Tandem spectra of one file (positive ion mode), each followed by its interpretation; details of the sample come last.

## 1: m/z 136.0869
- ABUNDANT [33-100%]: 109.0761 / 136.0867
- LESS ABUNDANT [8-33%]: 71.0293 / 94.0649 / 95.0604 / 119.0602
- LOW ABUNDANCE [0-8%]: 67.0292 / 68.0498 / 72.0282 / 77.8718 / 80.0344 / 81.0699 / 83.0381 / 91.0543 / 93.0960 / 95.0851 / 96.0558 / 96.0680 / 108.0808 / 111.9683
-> Fragments: 109.0761 C6H9N2+, 95.0604 C5H7N2+, 94.0649 C6H8N+. The ion is C7H10N3+. tR 442 s.

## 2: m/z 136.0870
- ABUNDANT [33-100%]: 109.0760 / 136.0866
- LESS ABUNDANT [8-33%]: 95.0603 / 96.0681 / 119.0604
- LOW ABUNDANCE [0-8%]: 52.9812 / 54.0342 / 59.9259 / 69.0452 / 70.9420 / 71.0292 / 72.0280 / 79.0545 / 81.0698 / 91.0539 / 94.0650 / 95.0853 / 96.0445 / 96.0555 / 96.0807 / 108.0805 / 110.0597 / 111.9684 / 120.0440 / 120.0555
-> Fragments: 119.0604 C7H7N2+, 109.0760 C6H9N2+, 96.0807 C6H10N+, 96.0555 C4H6N3+, 95.0603 C5H7N2+, 94.0650 C6H8N+. The ion is C7H10N3+. tR 473 s.

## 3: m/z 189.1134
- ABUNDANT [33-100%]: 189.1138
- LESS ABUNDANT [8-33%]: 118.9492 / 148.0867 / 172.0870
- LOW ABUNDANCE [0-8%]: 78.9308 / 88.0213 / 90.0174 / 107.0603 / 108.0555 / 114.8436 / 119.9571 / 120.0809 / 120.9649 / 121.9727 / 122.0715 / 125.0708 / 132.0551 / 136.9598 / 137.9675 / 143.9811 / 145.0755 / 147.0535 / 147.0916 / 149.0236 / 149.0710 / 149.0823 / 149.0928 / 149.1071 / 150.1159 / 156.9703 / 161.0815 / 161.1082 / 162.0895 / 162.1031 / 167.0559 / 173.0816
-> Peaks explained: 172.0870 C10H10N3+, 148.0867 C8H10N3+. The ion is C10H13N4+. tR 550 s.

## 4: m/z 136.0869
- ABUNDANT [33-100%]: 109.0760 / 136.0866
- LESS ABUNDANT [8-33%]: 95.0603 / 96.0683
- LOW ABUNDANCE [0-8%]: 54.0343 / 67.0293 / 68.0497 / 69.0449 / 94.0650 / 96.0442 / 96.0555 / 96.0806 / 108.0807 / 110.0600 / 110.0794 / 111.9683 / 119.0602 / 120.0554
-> Main product ions: 119.0602 C7H7N2+, 109.0760 C6H9N2+, 96.0555 C4H6N3+, 95.0603 C5H7N2+, 94.0650 C6H8N+, 68.0497 C4H6N+. The ion is C7H10N3+. tR 533 s.

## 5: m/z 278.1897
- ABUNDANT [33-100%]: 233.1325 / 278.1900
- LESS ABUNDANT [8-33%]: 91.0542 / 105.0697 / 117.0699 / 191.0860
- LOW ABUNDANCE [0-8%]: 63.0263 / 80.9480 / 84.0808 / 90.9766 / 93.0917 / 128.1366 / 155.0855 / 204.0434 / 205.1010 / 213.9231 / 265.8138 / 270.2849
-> Fragment formulas: 233.1325 C18H17+, 205.1010 C16H13+, 191.0860 C15H11+, 117.0699 C9H9+, 105.0697 C8H9+, 91.0542 C7H7+. The ion is C20H24N+. Class: Dibenzocycloheptenes. tR 499 s.

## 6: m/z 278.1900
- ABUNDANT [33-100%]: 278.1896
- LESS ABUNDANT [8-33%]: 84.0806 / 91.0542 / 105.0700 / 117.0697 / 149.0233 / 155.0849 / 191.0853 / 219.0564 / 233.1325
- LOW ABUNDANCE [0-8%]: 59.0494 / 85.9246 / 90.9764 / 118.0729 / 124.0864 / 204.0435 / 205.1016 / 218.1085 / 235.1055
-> Peaks explained: 233.1325 C18H17+, 105.0700 C8H9+, 91.0542 C7H7+. The ion is C20H24N+. Class: Dibenzocycloheptenes. tR 560 s.

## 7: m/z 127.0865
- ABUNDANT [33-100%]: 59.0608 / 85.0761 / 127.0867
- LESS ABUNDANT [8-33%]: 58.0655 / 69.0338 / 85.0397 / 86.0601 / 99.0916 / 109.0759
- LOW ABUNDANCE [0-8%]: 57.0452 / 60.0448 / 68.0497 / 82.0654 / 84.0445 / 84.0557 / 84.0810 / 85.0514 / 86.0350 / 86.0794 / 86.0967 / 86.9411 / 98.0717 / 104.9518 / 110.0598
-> Main product ions: 99.0916 C5H11N2+, 85.0761 C4H9N2+, 85.0397 C3H5N2O+, 69.0338 C4H5O+, 59.0608 C2H7N2+, 58.0655 C3H8N+. Ion C6H11N2O+, likely [M+H]+ of C6H10N2O; structure open. tR 561 s.
Ranked candidates for C6H10N2O [M+H]+: 0.45 2,4-dimethyl-4,5-dihydro-1H-pyrimidin-6-one, CC1=NC(C)CC(=O)N1; 0.06 2-methyl-1,4,5,6-tetrahydro-1,3-diazepin-7-one, CC1=NCCCC(=O)N1; 0.49 something else

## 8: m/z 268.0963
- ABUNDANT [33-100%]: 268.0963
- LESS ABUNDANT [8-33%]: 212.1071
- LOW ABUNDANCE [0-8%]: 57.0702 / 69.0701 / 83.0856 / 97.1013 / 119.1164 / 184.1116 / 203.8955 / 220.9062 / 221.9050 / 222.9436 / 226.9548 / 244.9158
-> Assigned ions: 212.1071 C14H14NO+, 184.1116 C13H14N+. The ion is C16H14NO3+. Class: Coumarins and derivatives. tR 423 s.
Ranked candidates: 0.30 Coumarin 343, O=C(O)c1cc2cc3c4c(c2oc1=O)CCCN4CCC3 as [M+H-H2O]+; 0.09 Cc1cc(=O)oc2c1c(=O)n1c3c(cccc23)CCC1 as [M+H]+; 0.61 something else

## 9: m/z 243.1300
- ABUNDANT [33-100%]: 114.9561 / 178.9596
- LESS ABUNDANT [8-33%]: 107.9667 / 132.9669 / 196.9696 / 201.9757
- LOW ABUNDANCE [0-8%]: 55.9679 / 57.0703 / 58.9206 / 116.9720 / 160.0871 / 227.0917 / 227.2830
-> No annotation. tR 561 s.

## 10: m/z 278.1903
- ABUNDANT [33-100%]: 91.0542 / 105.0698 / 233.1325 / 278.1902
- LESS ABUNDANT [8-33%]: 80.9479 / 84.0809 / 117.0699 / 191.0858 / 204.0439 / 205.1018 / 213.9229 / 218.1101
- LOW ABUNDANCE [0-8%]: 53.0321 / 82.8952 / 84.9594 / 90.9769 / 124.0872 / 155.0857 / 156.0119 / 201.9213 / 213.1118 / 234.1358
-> Assigned ions: 233.1325 C18H17+, 205.1018 C16H13+, 191.0858 C15H11+, 117.0699 C9H9+, 105.0698 C8H9+, 91.0542 C7H7+. The ion is C20H24N+. Class: Dibenzocycloheptenes. tR 439 s.

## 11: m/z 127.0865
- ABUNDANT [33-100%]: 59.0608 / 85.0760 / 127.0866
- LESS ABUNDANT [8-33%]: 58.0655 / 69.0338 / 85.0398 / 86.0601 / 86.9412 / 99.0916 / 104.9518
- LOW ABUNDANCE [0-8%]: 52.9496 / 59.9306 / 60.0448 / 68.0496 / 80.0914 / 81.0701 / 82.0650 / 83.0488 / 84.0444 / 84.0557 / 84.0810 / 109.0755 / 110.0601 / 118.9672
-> Main product ions: 99.0916 C5H11N2+, 86.0601 C4H8NO+, 85.0760 C4H9N2+, 69.0338 C4H5O+, 59.0608 C2H7N2+, 58.0655 C3H8N+. Ion C6H11N2O+, likely [M+H]+ of C6H10N2O; structure open. tR 591 s.
Ranked candidates for C6H10N2O [M+H]+: 0.45 2,4-dimethyl-4,5-dihydro-1H-pyrimidin-6-one, CC1=NC(C)CC(=O)N1; 0.06 2-methyl-1,4,5,6-tetrahydro-1,3-diazepin-7-one, CC1=NCCCC(=O)N1; 0.49 something else

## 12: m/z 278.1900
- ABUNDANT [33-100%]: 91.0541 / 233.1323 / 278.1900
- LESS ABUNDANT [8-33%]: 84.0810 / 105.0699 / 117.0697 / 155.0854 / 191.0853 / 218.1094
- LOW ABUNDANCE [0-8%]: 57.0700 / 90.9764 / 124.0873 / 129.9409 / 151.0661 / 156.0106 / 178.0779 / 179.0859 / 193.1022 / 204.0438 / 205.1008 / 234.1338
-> Main product ions: 233.1323 C18H17+, 191.0853 C15H11+, 117.0697 C9H9+, 105.0699 C8H9+, 91.0541 C7H7+, 84.0810 C5H10N+. The ion is C20H24N+. Class: Dibenzocycloheptenes. tR 529 s.

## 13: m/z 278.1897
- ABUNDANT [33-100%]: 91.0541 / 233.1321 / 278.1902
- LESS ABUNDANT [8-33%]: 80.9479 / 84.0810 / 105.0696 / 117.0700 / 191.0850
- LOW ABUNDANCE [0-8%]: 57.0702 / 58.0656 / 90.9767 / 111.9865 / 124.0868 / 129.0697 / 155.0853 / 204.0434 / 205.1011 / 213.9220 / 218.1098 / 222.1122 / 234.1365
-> Main product ions: 233.1321 C18H17+, 91.0541 C7H7+. The ion is C20H24N+. Class: Dibenzocycloheptenes. tR 469 s.

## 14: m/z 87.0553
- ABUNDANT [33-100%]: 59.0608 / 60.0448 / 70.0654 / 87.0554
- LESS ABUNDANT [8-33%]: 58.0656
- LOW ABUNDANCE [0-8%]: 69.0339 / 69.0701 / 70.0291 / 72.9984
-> Main product ions: 60.0448 C2H6NO+, 59.0608 C2H7N2+. Ion C3H7N2O+, likely [M+H]+ of C3H6N2O; structure open. Class: Carboxylic acids and derivatives. tR 524 s.
Ranked candidates for C3H6N2O [M+H]+: 0.31 N-methanimidoyl-N-methylformamide, CN(C=N)C=O; 0.07 3-aminoazetidin-2-one, NC1CNC1=O; 0.05 N-(methyliminomethyl)formamide, CN=CNC=O; 0.57 something else

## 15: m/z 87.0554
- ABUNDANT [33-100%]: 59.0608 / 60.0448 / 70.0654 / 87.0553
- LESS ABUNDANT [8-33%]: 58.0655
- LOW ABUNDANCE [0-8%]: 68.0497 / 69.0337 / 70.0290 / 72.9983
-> Assigned ions: 70.0290 C3H4NO+, 60.0448 C2H6NO+, 59.0608 C2H7N2+. Ion C3H7N2O+, likely [M+H]+ of C3H6N2O; structure open. Class: Carboxylic acids and derivatives. tR 556 s.
Ranked candidates for C3H6N2O [M+H]+: 0.31 N-methanimidoyl-N-methylformamide, CN(C=N)C=O; 0.07 3-aminoazetidin-2-one, NC1CNC1=O; 0.05 N-(methyliminomethyl)formamide, CN=CNC=O; 0.57 something else

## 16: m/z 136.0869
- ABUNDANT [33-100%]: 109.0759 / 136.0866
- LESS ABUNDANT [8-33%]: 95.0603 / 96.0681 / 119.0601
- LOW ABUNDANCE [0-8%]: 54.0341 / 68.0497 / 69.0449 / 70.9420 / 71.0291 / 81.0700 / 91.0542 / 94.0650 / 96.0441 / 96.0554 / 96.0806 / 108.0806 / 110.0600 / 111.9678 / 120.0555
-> Peaks explained: 120.0555 C6H6N3+, 119.0601 C7H7N2+, 109.0759 C6H9N2+, 95.0603 C5H7N2+, 94.0650 C6H8N+, 68.0497 C4H6N+. The ion is C7H10N3+. tR 503 s.

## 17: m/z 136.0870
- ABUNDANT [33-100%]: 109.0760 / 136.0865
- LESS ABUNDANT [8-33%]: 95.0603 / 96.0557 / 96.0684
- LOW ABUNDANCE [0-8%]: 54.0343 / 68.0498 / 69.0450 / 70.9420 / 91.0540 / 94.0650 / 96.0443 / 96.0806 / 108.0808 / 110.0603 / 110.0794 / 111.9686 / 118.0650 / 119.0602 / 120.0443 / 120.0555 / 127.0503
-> Peaks explained: 119.0602 C7H7N2+, 109.0760 C6H9N2+, 96.0557 C4H6N3+, 95.0603 C5H7N2+, 94.0650 C6H8N+, 54.0343 C3H4N+. The ion is C7H10N3+. tR 566 s.

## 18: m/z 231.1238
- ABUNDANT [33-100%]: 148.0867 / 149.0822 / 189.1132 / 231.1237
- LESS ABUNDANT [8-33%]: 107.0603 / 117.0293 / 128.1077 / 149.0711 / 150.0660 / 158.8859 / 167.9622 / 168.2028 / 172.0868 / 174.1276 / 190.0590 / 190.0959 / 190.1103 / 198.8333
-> Main product ions: 189.1132 C10H13N4+, 149.0822 C7H9N4+, 148.0867 C8H10N3+. The ion is C12H15N4O+. tR 567 s.

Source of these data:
Acquired on: Q Exactive
Preparation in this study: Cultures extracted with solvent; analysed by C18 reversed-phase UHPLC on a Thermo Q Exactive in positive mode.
Sample: method: C18 RP-UHPLC positive, Q Exactive; run type: standard
Dataset: cheese cultures - Jan 2018
